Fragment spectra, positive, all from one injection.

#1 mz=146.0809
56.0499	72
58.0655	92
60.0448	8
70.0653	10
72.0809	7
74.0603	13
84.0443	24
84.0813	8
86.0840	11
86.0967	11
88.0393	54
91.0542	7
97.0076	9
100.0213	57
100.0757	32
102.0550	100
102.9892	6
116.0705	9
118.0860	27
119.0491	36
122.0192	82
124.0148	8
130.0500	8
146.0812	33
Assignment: Ion formula C6H12NO3+; adduct and structure open. Confidence 0.97. RT = 0.6 min

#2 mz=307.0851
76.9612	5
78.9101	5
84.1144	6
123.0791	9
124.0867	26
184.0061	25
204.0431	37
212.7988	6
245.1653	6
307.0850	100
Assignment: Ion C13H15N4O3S+, likely [M+H]+ of C13H14N4O3S; structure open. Confidence 0.93. RT = 2.4 min.
Ranked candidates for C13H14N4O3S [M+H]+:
- 0.45 Cc1cc(C)nc(NS(=O)(=O)c2ccc(NC=O)cc2)n1
- 0.11 formylsulfamethin, Cc1cc(NS(=O)(=O)c2ccc(NC=O)cc2)nc(C)n1
- 0.03 C=Nc1ccc(S(=O)(=O)Nc2nc(C)cc(C)n2)cc1O (in silico)
- 0.41 none of these

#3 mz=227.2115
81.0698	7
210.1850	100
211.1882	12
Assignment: Ion formula C13H27N2O+; adduct and structure open. Confidence 0.95. RT = 3.7 min

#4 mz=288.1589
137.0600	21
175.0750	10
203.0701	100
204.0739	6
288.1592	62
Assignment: Ion formula C17H22NO3+; adduct and structure open. Confidence 1.00. RT = 3.7 min

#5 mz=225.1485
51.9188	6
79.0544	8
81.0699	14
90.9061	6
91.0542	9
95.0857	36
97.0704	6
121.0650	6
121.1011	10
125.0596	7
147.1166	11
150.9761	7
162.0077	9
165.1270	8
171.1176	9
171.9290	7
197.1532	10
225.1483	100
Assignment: Ion formula C13H21O3+; adduct and structure open. Confidence 0.93. RT = 3.8 min.
Ranked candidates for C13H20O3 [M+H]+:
- 0.07 CC(=O)OCC1OC12C1CCC(C1)C2(C)C
- 0.03 COC(=O)C1(C(C)C)OC12CCCC1CC12
- 0.90 none of these

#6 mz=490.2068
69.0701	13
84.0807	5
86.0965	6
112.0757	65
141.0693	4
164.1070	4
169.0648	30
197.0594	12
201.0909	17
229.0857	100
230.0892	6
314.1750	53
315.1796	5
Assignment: Best ion formula, uncertain: C25H32NO9+. Confidence 0.89. RT = 4.1 min

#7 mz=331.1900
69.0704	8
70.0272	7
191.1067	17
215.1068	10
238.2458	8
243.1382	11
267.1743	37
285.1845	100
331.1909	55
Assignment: Ion formula C20H27O4+; adduct and structure open. Class: Prenol lipids. Confidence 1.00. RT = 4.8 min

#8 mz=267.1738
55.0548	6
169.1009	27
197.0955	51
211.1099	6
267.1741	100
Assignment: Ion formula C19H23O+; adduct and structure open. Confidence 0.97. RT = 4.9 min.
Ranked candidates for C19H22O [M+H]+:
- 0.06 4-methyl-2-[4-(2-methylbutan-2-yl)phenyl]benzaldehyde, CCC(C)(C)c1ccc(-c2cc(C)ccc2C=O)cc1
- 0.05 CC1COc2c1ccc1c3c(ccc21)C(C)(C)CCC3
- 0.03 Cc1ccc2c3c(cc4c2c1CCO4)C(C)(C)CCC3
- 0.86 none of these

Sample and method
Organism: Homo sapiens
Acquired on: Q Exactive
Preparation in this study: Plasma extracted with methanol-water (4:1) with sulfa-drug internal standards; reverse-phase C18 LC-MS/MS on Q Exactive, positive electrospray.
Sampling clock time: 8:05
Time: Visit1
Material: blood plasma
Extract: methanol-water (4:1)
Method: C18 positive mode Q Exactive
Clinical group: healthy baseline
Title: ONR Primary - Human-Plasma
Keywords: GNPS, metabolomics, sleep, humans
Repository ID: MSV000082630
